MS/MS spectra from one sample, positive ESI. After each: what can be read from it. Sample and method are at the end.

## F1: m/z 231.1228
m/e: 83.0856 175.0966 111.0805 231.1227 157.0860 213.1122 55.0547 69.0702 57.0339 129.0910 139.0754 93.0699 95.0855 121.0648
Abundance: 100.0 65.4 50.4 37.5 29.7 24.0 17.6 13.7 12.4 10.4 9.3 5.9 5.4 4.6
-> The ion is C11H19O5+. RT = 112 s.
Candidates for C11H18O5 [M+H]+, with the chance of each: 8-(oxiran-2-ylmethoxy)-8-oxooctanoic acid, O=C(O)CCCCCCC(=O)OCC1CO1, p=24% | O=C1CCCCCCC(=O)OC(CO)CO1 (in silico), p=3% | other, p=73%
Fragment ions: 55.0547: C4H7+ | 57.0339: C3H5O+ | 69.0702: C5H9+ | 83.0856: C6H11+ | 93.0699: C7H9+ | 95.0855: C7H11+ | 111.0805: C7H11O+ | 121.0648: C8H9O+ | 129.0910: C7H13O2+ | 139.0754: C8H11O2+ loss of C3H8O3 | 157.0860: C8H13O3+ loss of C3H6O2 | 175.0966: C8H15O4+ loss of C3H4O | 213.1122: C11H17O4+ loss of H2O | 231.1227: C11H19O5+ (precursor)

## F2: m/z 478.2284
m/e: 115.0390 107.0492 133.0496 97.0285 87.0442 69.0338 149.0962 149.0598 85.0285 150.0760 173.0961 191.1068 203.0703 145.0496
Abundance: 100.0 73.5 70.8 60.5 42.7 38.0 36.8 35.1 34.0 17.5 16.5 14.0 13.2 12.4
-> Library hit: CC(CCc1ccc(O)cc1)OC1OC(COC2OCC(O)(CO)C2O)C(O)C(O)C1O; C21H32O11; [M+NH4]+. Stereochemistry is not determined. (Lipids and lipid-like molecules / Fatty Acyls). RT = 115 s.
Fragment ions: 69.0338: C4H5O+ | 85.0285: C4H5O2+ | 87.0442: C4H7O2+ | 97.0285: C5H5O2+ | 107.0492: C7H7O+ | 115.0390: C5H7O3+ | 133.0496: C5H9O4+ | 145.0496: C6H9O4+ | 149.0598: C9H9O2+ | 149.0962: C10H13O+ | 150.0760: C5H12NO4+ | 173.0961: C12H13O+ | 191.1068: C12H15O2+ | 203.0703: C12H11O3+

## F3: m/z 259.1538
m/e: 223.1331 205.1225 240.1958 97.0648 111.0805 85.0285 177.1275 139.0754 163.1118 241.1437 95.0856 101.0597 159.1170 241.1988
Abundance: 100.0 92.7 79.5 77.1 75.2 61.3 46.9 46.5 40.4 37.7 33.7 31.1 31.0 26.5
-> The ion is C13H23O5+. RT = 114 s.
Fragment ions: 85.0285: C4H5O2+ | 95.0856: C7H11+ | 97.0648: C6H9O+ | 101.0597: C5H9O2+ | 111.0805: C7H11O+ | 139.0754: C8H11O2+ | 159.1170: C12H15+ | 163.1118: C11H15O+ loss of C2H8O4 | 177.1275: C12H17O+ loss of CH6O4 | 205.1225: C13H17O2+ loss of 3 H2O | 223.1331: C13H19O3+ loss of 2 H2O | 241.1437: C13H21O4+ loss of H2O

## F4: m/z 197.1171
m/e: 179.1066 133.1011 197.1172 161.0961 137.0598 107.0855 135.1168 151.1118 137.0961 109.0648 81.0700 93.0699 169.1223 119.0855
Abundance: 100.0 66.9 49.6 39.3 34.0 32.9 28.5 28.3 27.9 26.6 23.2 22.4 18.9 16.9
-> Formula C11H16O3, ion [M+H]+. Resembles Loliolide (CC1(C)CC(O)CC2(C)OC(=O)C=C12) but not peak for peak; possibly an isomer. Belongs to Organoheterocyclic compounds / Benzofurans. RT = 124 s.
Fragment ions: 81.0700: C6H9+ | 93.0699: C7H9+ | 107.0855: C8H11+ loss of C3H6O3 | 109.0648: C7H9O+ loss of C4H8O2 | 119.0855: C9H11+ loss of C2H6O3 | 133.1011: C10H13+ loss of CH2O2 + H2O | 135.1168: C10H15+ loss of CH2O3 | 137.0598: C8H9O2+ loss of C3H8O | 137.0961: C9H13O+ loss of C2H4O2 | 151.1118: C10H15O+ loss of CH2O2 | 161.0961: C11H13O+ loss of 2 H2O | 169.1223: C10H17O2+ loss of CO | 179.1066: C11H15O2+ loss of H2O | 197.1172: C11H17O3+ (precursor)

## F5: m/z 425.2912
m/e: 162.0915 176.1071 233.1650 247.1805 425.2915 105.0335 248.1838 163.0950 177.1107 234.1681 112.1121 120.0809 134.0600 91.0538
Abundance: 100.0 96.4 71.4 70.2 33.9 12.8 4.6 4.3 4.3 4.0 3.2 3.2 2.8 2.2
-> Likely formula C25H36N4O2 ([M+H]+, ion C25H37N4O2+). Class: Benzene and substituted derivatives. RT = 113 s.
Candidates for C25H36N4O2 [M+H]+, with the chance of each: O=C(Cc1ccccc1)NCCCNCCCCNCCCNC(=O)c1ccccc1 (in silico), p=13% | other, p=87%
Fragment ions: 105.0335: C7H5O+ | 162.0915: C10H12NO+ | 176.1071: C11H14NO+ | 233.1650: C14H21N2O+ | 247.1805: C15H23N2O+ | 425.2915: C25H37N4O2+ (precursor)

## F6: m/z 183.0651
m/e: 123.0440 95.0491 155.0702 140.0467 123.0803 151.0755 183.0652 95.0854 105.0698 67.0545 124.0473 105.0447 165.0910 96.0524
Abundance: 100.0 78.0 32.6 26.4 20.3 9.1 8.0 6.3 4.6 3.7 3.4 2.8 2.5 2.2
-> Likely formula C9H10O4 ([M+H]+, ion C9H11O4+). RT = 119 s.
Candidates for C9H10O4 [M+H]+, with the chance of each: Syringaldehyde, COc1cc(C=O)cc(OC)c1O, p=29% | 5-hydroxy-2,4-dimethoxybenzaldehyde, COc1cc(OC)c(C=O)cc1O, p=3% | 4-hydroxy-2,5-dimethoxybenzaldehyde, COc1cc(C=O)c(OC)cc1O, p=3% | other, p=65%
Fragment ions: 95.0491: C6H7O+ loss of C3H4O3 | 95.0854: C7H11+ loss of C2O4 | 105.0698: C8H9+ loss of CH2O4 | 123.0440: C7H7O2+ loss of C2H4O2 | 140.0467: C7H8O3+• | 155.0702: C8H11O3+ loss of CO | 183.0652: C9H11O4+ (precursor)

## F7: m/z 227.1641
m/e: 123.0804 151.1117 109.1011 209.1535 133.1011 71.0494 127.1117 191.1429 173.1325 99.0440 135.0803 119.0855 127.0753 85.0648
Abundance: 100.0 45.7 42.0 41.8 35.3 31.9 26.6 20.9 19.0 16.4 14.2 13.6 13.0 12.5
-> The ion is C13H23O3+. RT = 120 s.
Fragment ions: 71.0494: C4H7O+ | 85.0648: C5H9O+ | 99.0440: C5H7O2+ | 109.1011: C8H13+ | 119.0855: C9H11+ | 123.0804: C8H11O+ | 127.0753: C7H11O2+ | 127.1117: C8H15O+ | 133.1011: C10H13+ loss of C3H10O3 | 151.1117: C10H15O+ loss of C3H8O2 | 173.1325: C13H17+ loss of 3 H2O | 191.1429: C13H19O+ loss of 2 H2O | 209.1535: C13H21O2+ loss of H2O

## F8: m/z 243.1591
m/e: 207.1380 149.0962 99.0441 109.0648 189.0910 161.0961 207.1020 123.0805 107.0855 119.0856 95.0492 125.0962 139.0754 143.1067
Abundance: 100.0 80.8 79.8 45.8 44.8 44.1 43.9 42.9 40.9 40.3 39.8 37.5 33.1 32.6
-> Likely formula C13H22O4 ([M+H]+, ion C13H23O4+). RT = 116 s.
Fragment ions: 95.0492: C6H7O+ | 99.0441: C5H7O2+ | 107.0855: C8H11+ | 109.0648: C7H9O+ | 119.0856: C9H11+ | 123.0805: C8H11O+ | 125.0962: C8H13O+ | 139.0754: C8H11O2+ | 143.1067: C8H15O2+ | 149.0962: C10H13O+ loss of C3H10O3 | 161.0961: C11H13O+ loss of C2H10O3 | 207.1380: C13H19O2+ loss of 2 H2O

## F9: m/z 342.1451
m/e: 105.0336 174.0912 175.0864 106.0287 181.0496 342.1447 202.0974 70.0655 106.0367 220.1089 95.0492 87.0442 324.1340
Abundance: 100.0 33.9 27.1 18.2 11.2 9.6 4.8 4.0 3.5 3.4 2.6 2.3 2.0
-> Likely formula C18H19N3O4 ([M+H]+, ion C18H20N3O4+). Class: Carboxylic acids and derivatives. RT = 116 s.
Candidates for C18H19N3O4 [M+H]+, with the chance of each: O=C(NCCCC(NC(=O)c1cccnc1)C(=O)O)c1ccccc1 (in silico), p=14% | O=C(NCCCC(NC(=O)c1ccccc1)C(=O)O)c1cccnc1 (in silico), p=11% | other, p=75%
Fragment ions: 105.0336: C7H5O+ | 106.0287: C6H4NO+ | 174.0912: C11H12NO+ | 175.0864: C10H11N2O+ | 181.0496: C9H9O4+ | 202.0974: C11H12N3O+ | 342.1447: C18H20N3O4+ (precursor)

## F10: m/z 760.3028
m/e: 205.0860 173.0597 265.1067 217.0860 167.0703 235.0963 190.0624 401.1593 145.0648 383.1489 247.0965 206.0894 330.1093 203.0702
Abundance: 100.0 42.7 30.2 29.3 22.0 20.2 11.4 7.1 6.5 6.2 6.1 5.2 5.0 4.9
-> C34H46O18, seen as [M+NH4]+. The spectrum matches Eleutheroside E, COc1cc(C2OCC3C(c4cc(OC)c(OC5OC(CO)C(O)C(O)C5O)c(OC)c4)OCC23)cc(OC)c1OC1OC(CO)C(O)C(O)C1O (MSI level 2). Regioisomers cannot be ruled out by MS2. Compound class: Lignans, neolignans and related compounds / Lignan glycosides. RT = 118 s.
Fragment ions: 145.0648: C10H9O+ | 167.0703: C9H11O3+ | 173.0597: C11H9O2+ | 190.0624: C11H10O3+• | 203.0702: C12H11O3+ | 205.0860: C12H13O3+ | 217.0860: C13H13O3+ | 235.0963: C13H15O4+ | 247.0965: C14H15O4+ | 265.1067: C14H17O5+ | 383.1489: C22H23O6+ | 401.1593: C22H25O7+

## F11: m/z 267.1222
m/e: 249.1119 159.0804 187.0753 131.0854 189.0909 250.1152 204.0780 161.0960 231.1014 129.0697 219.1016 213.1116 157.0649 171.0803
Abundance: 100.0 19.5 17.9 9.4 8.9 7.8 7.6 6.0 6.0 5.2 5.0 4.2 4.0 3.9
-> Likely formula C14H18O5 ([M+H]+, ion C14H19O5+). RT = 119 s.
Fragment ions: 129.0697: C10H9+ | 131.0854: C10H11+ | 159.0804: C11H11O+ | 161.0960: C11H13O+ | 187.0753: C12H11O2+ loss of C2H8O3 | 189.0909: C12H13O2+ loss of C2H6O3 | 213.1116: C11H17O4+ loss of C3H2O | 219.1016: C13H15O3+ loss of CH4O2 | 231.1014: C14H15O3+ loss of 2 H2O | 249.1119: C14H17O4+ loss of H2O

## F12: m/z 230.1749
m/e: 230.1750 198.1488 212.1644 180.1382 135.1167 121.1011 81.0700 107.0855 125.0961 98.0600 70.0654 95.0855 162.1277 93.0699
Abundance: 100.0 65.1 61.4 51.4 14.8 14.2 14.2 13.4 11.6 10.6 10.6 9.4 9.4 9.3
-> The ion is C12H24NO3+. RT = 124 s.
Fragment ions: 70.0654: C4H8N+ | 81.0700: C6H9+ | 93.0699: C7H9+ | 95.0855: C7H11+ | 98.0600: C5H8NO+ | 107.0855: C8H11+ | 121.1011: C9H13+ | 125.0961: C8H13O+ | 135.1167: C10H15+ loss of C2H9NO3 | 162.1277: C11H16N+ loss of CH8O3 | 180.1382: C11H18NO+ loss of CH6O2 | 198.1488: C11H20NO2+ loss of CH4O | 212.1644: C12H22NO2+ loss of H2O | 230.1750: C12H24NO3+ (precursor)

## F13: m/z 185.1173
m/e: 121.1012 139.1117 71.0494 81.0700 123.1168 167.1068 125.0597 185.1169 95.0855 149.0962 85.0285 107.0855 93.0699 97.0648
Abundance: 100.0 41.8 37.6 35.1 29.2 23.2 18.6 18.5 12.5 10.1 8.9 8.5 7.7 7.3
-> Likely formula C10H16O3 ([M+H]+, ion C10H17O3+). RT = 115 s.
Fragment ions: 71.0494: C4H7O+ | 81.0700: C6H9+ | 85.0285: C4H5O2+ | 93.0699: C7H9+ loss of C3H8O3 | 95.0855: C7H11+ loss of C3H6O3 | 97.0648: C6H9O+ loss of C4H8O2 | 107.0855: C8H11+ loss of C2H6O3 | 121.1012: C9H13+ loss of CH2O2 + H2O | 123.1168: C9H15+ loss of CH2O3 | 125.0597: C7H9O2+ loss of C3H8O | 139.1117: C9H15O+ loss of CH2O2 | 149.0962: C10H13O+ loss of 2 H2O | 167.1068: C10H15O2+ loss of H2O | 185.1169: C10H17O3+ (precursor)

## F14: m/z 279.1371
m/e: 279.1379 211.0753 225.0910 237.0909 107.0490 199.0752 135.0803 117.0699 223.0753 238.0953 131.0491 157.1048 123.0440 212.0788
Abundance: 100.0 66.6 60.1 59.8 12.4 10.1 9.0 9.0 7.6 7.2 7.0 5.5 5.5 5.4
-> Likely formula C19H18O2 ([M+H]+, ion C19H19O2+). RT = 120 s.
Candidates, with the chance of each: Oc1ccc2cc1Oc1ccc(cc1)CCC=CC=CC2 as [M+H]+, p=30% | Oc1ccc2cc1Oc1ccc(cc1)CCC=CC(O)CC2 as [M+H-H2O]+, p=5% | other, p=65%
Fragment ions: 107.0490: C7H7O+ | 117.0699: C9H9+ | 123.0440: C7H7O2+ | 131.0491: C9H7O+ | 135.0803: C9H11O+ | 199.0752: C13H11O2+ loss of C6H8 | 211.0753: C14H11O2+ loss of C5H8 | 223.0753: C15H11O2+ loss of C4H8 | 225.0910: C15H13O2+ loss of C4H6 | 237.0909: C16H13O2+ loss of C3H6 | 279.1379: C19H19O2+ (precursor)

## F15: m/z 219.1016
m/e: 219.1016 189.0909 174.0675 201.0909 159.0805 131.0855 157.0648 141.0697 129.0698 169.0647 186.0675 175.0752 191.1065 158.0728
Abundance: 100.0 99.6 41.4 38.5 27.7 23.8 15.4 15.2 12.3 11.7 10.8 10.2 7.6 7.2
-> The ion is C13H15O3+. RT = 121 s.
Fragment ions: 129.0698: C10H9+ loss of C3H6O3 | 131.0855: C10H11+ loss of C3H4O3 | 141.0697: C11H9+ loss of C2H6O3 | 157.0648: C11H9O+ loss of C2H6O2 | 159.0805: C11H11O+ loss of C2H4O2 | 169.0647: C12H9O+ loss of CH6O2 | 174.0675: C11H10O2+• | 175.0752: C11H11O2+ loss of C2H4O | 186.0675: C12H10O2+• | 189.0909: C12H13O2+ loss of CH2O | 191.1065: C12H15O2+ loss of CO | 201.0909: C13H13O2+ loss of H2O | 219.1016: C13H15O3+ (precursor)

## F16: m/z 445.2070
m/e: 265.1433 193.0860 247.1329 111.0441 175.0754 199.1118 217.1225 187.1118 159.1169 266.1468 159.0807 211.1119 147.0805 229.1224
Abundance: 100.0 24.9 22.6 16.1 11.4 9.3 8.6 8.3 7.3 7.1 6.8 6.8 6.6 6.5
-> [M+H]+ of C21H32O10; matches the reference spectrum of CC(C=CC1(O)C2(C)COC1(C)CC(OC1OC(CO)C(O)C(O)C1O)C2)=CC(=O)O. Regioisomers cannot be ruled out by MS2. Compound class: Prenol lipids. RT = 111 s.
Fragment ions: 111.0441: C6H7O2+ | 147.0805: C10H11O+ | 159.0807: C11H11O+ | 159.1169: C12H15+ | 175.0754: C11H11O2+ | 187.1118: C13H15O+ | 193.0860: C11H13O3+ | 199.1118: C14H15O+ | 211.1119: C15H15O+ | 217.1225: C14H17O2+ | 229.1224: C15H17O2+ | 247.1329: C15H19O3+ | 265.1433: C15H21O4+

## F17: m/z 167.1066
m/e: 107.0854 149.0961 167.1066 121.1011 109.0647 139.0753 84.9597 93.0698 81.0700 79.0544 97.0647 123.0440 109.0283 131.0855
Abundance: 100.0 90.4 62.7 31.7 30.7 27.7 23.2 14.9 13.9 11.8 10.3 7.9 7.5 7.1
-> The ion is C10H15O2+. May be an in-source fragment. RT = 122 s.
Fragment ions: 79.0544: C6H7+ loss of C4H8O2 | 81.0700: C6H9+ loss of C4H6O2 | 93.0698: C7H9+ loss of C3H6O2 | 97.0647: C6H9O+ loss of C4H6O | 107.0854: C8H11+ loss of C2H4O2 | 109.0283: C6H5O2+ loss of C4H10 | 109.0647: C7H9O+ loss of C3H6O | 121.1011: C9H13+ loss of CH2O2 | 123.0440: C7H7O2+ loss of C3H8 | 131.0855: C10H11+ loss of 2 H2O | 139.0753: C8H11O2+ loss of C2H4 | 149.0961: C10H13O+ loss of H2O | 167.1066: C10H15O2+ (precursor)

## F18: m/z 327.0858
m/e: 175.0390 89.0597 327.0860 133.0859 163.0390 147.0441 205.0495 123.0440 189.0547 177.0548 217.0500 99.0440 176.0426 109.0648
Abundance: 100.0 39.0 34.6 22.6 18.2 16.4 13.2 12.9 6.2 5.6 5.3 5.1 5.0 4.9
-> The ion is C18H15O6+. RT = 119 s.
Fragment ions: 99.0440: C5H7O2+ | 109.0648: C7H9O+ | 123.0440: C7H7O2+ | 147.0441: C9H7O2+ | 163.0390: C9H7O3+ | 175.0390: C10H7O3+ | 177.0548: C10H9O3+ | 189.0547: C11H9O3+ | 205.0495: C11H9O4+ | 217.0500: C12H9O4+ | 327.0860: C18H15O6+ (precursor)

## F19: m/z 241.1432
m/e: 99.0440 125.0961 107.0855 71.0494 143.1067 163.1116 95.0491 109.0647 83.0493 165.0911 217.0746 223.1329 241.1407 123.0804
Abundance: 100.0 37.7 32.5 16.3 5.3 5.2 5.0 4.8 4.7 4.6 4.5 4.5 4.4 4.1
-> The ion is C13H21O4+. RT = 123 s.
Fragment ions: 71.0494: C4H7O+ | 83.0493: C5H7O+ | 95.0491: C6H7O+ | 99.0440: C5H7O2+ | 107.0855: C8H11+ | 109.0647: C7H9O+ | 123.0804: C8H11O+ | 125.0961: C8H13O+ | 143.1067: C8H15O2+ loss of C5H6O2 | 163.1116: C11H15O+ loss of C2H6O3 | 165.0911: C10H13O2+ loss of C3H8O2 | 223.1329: C13H19O3+ loss of H2O | 241.1407: C13H21O4+ (precursor)

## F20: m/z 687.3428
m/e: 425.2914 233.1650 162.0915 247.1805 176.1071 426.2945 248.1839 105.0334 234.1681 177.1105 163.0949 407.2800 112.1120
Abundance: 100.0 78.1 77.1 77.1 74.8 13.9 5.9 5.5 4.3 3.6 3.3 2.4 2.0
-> No confident match or formula. RT = 113 s

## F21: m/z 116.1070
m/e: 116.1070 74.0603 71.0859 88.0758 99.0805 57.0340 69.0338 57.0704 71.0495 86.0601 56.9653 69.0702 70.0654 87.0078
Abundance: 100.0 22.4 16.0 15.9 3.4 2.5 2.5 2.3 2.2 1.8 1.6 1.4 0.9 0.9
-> The ion is C6H14NO+. Class: Fatty Acyls. RT = 113 s.
Fragment ions: 57.0340: C3H5O+ loss of C3H9N | 57.0704: C4H9+ loss of C2H5NO | 69.0702: C5H9+ loss of CH5NO | 70.0654: C4H8N+ loss of C2H6O | 71.0495: C4H7O+ loss of C2H7N | 71.0859: C5H11+ loss of CH3NO | 74.0603: C3H8NO+ loss of C3H6 | 86.0601: C4H8NO+ loss of C2H6 | 88.0758: C4H10NO+ loss of C2H4 | 99.0805: C6H11O+ loss of NH3 | 116.1070: C6H14NO+ (precursor)

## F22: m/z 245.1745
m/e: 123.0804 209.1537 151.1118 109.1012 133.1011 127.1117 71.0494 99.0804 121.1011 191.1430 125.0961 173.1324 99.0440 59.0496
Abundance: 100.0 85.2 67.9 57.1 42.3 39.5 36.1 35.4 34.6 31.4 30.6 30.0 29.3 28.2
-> Likely formula C13H24O4 ([M+H]+, ion C13H25O4+). RT = 125 s.
Fragment ions: 59.0496: C3H7O+ | 71.0494: C4H7O+ | 99.0440: C5H7O2+ | 99.0804: C6H11O+ | 109.1012: C8H13+ | 121.1011: C9H13+ | 123.0804: C8H11O+ | 125.0961: C8H13O+ | 127.1117: C8H15O+ | 133.1011: C10H13+ | 151.1118: C10H15O+ loss of C3H10O3 | 173.1324: C13H17+ loss of H8O4 | 191.1430: C13H19O+ loss of 3 H2O | 209.1537: C13H21O2+ loss of 2 H2O

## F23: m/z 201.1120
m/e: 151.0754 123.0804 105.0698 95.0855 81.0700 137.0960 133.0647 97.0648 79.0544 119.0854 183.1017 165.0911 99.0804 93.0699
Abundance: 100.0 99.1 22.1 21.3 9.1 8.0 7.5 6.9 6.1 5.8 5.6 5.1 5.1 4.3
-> Likely formula C10H16O4 ([M+H]+, ion C10H17O4+). RT = 119 s.
Candidates for C10H16O4 [M+H]+, with the chance of each: COC(=O)C1C(CC=O)CC(O)C1C, p=13% | COC(=O)C1CC2CCC1C(O)C2O, p=5% | 2-(4-methoxycarbonylcyclohexyl)acetic acid, COC(=O)C1CCC(CC(=O)O)CC1, p=4% | methyl 5-(5-oxooxolan-2-yl)pentanoate, COC(=O)CCCCC1CCC(=O)O1, p=3% | other, p=75%
Fragment ions: 79.0544: C6H7+ | 81.0700: C6H9+ | 93.0699: C7H9+ | 95.0855: C7H11+ | 97.0648: C6H9O+ | 99.0804: C6H11O+ | 105.0698: C8H9+ loss of C2H8O4 | 119.0854: C9H11+ loss of CH6O4 | 123.0804: C8H11O+ loss of C2H6O3 | 133.0647: C9H9O+ loss of CH8O3 | 137.0960: C9H13O+ loss of CH2O2 + H2O | 151.0754: C9H11O2+ loss of CH6O2 | 165.0911: C10H13O2+ loss of 2 H2O | 183.1017: C10H15O3+ loss of H2O

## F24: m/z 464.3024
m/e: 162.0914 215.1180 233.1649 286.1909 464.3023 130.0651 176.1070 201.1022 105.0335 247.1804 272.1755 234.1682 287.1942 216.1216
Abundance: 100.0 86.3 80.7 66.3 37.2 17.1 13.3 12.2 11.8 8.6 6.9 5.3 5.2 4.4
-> Likely formula C27H37N5O2 ([M+H]+, ion C27H38N5O2+). RT = 117 s.
Fragment ions: 105.0335: C7H5O+ | 130.0651: C9H8N+ | 162.0914: C10H12NO+ | 176.1070: C11H14NO+ | 201.1022: C12H13N2O+ | 215.1180: C13H15N2O+ | 233.1649: C14H21N2O+ | 247.1804: C15H23N2O+ | 272.1755: C16H22N3O+ | 286.1909: C17H24N3O+ | 464.3023: C27H38N5O2+ (precursor)

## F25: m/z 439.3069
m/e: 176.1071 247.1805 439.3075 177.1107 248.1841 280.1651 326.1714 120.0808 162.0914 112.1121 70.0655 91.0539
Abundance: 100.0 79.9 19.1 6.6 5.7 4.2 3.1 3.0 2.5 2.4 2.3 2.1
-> Likely formula C26H38N4O2 ([M+H]+, ion C26H39N4O2+). Class: Benzene and substituted derivatives. RT = 116 s.
Candidates for C26H38N4O2 [M+H]+, with the chance of each: O=C(Cc1ccccc1)NCCCNCCCCNCCCNC(=O)Cc1ccccc1, p=21% | other, p=79%
Fragment ions: 176.1071: C11H14NO+ | 247.1805: C15H23N2O+ | 439.3075: C26H39N4O2+ (precursor)

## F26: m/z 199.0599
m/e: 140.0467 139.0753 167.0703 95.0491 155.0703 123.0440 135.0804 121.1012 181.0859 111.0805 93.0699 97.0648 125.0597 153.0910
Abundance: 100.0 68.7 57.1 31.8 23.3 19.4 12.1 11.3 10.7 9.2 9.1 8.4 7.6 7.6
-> Likely formula C9H10O5 ([M+H]+, ion C9H11O5+). Class: Benzene and substituted derivatives. RT = 123 s.
Candidates for C9H10O5 [M+H]+, with the chance of each: Syringic acid, COc1cc(C(=O)O)cc(OC)c1O, p=30% | 3-Hydroxy-4,5-dimethoxybenzoic acid, COc1cc(C(=O)O)cc(O)c1OC, p=17% | other, p=53%
Fragment ions: 93.0699: C7H9+ | 95.0491: C6H7O+ | 97.0648: C6H9O+ | 111.0805: C7H11O+ loss of C2O4 | 123.0440: C7H7O2+ loss of C2H4O3 | 125.0597: C7H9O2+ loss of C2H2O3 | 140.0467: C7H8O3+• | 155.0703: C8H11O3+ loss of CO2

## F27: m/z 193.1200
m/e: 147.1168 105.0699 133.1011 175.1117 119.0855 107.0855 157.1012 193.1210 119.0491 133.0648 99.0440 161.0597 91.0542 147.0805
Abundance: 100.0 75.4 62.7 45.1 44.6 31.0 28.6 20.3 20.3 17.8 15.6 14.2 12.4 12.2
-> The ion is C12H17O2+. RT = 121 s.
Fragment ions: 91.0542: C7H7+ | 99.0440: C5H7O2+ loss of C7H10 | 105.0699: C8H9+ loss of C4H8O2 | 107.0855: C8H11+ loss of C4H6O2 | 119.0491: C8H7O+ loss of C4H10O | 119.0855: C9H11+ loss of C3H6O2 | 133.0648: C9H9O+ loss of C3H8O | 133.1011: C10H13+ loss of C2H4O2 | 147.0805: C10H11O+ loss of C2H6O | 147.1168: C11H15+ loss of CH2O2 | 157.1012: C12H13+ loss of 2 H2O | 175.1117: C12H15O+ loss of H2O | 193.1210: C12H17O2+ (precursor)

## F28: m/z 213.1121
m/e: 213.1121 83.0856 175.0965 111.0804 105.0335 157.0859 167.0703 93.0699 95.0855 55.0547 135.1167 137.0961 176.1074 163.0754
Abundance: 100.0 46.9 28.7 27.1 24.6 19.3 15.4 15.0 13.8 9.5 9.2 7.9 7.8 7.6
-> The ion is C11H17O4+. RT = 118 s.
Fragment ions: 55.0547: C4H7+ | 83.0856: C6H11+ | 93.0699: C7H9+ | 95.0855: C7H11+ | 105.0335: C7H5O+ | 111.0804: C7H11O+ | 135.1167: C10H15+ loss of CH2O4 | 137.0961: C9H13O+ loss of C2H4O3 | 157.0859: C8H13O3+ loss of C3H4O | 163.0754: C10H11O2+ loss of CH6O2 | 167.0703: C9H11O3+ loss of C2H6O | 175.0965: C8H15O4+ loss of C3H2 | 213.1121: C11H17O4+ (precursor)

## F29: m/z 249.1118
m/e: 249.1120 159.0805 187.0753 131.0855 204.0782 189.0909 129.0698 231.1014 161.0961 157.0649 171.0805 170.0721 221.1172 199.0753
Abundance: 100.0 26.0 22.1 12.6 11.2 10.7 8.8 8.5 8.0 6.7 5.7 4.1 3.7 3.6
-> The ion is C14H17O4+. RT = 122 s.
Fragment ions: 129.0698: C10H9+ | 131.0855: C10H11+ | 157.0649: C11H9O+ loss of C3H8O3 | 159.0805: C11H11O+ loss of C3H6O3 | 161.0961: C11H13O+ loss of C3H4O3 | 170.0721: C12H10O+• | 171.0805: C12H11O+ loss of C2H6O3 | 187.0753: C12H11O2+ loss of C2H6O2 | 189.0909: C12H13O2+ loss of C2H4O2 | 199.0753: C13H11O2+ loss of CH6O2 | 204.0782: C12H12O3+• | 221.1172: C13H17O3+ loss of CO | 231.1014: C14H15O3+ loss of H2O | 249.1120: C14H17O4+ (precursor)

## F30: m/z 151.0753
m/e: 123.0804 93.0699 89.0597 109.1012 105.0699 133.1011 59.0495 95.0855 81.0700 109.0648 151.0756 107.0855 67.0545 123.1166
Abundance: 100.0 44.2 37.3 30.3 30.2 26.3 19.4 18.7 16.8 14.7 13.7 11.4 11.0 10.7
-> The ion is C9H11O2+. RT = 119 s.
Fragment ions: 59.0495: C3H7O+ loss of C6H4O | 67.0545: C5H7+ loss of C4H4O2 | 81.0700: C6H9+ loss of C3H2O2 | 93.0699: C7H9+ loss of C2H2O2 | 95.0855: C7H11+ loss of C2O2 | 105.0699: C8H9+ loss of CH2O2 | 107.0855: C8H11+ loss of CO2 | 109.0648: C7H9O+ loss of C2H2O | 123.0804: C8H11O+ loss of CO | 151.0756: C9H11O2+ (precursor)

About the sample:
Source given for the study: environmental samples
Acquired on: Q Exactive
Preparation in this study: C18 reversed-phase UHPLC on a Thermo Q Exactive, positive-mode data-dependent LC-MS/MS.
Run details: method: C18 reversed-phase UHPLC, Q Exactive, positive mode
Study: EMP 500 Metabolomics
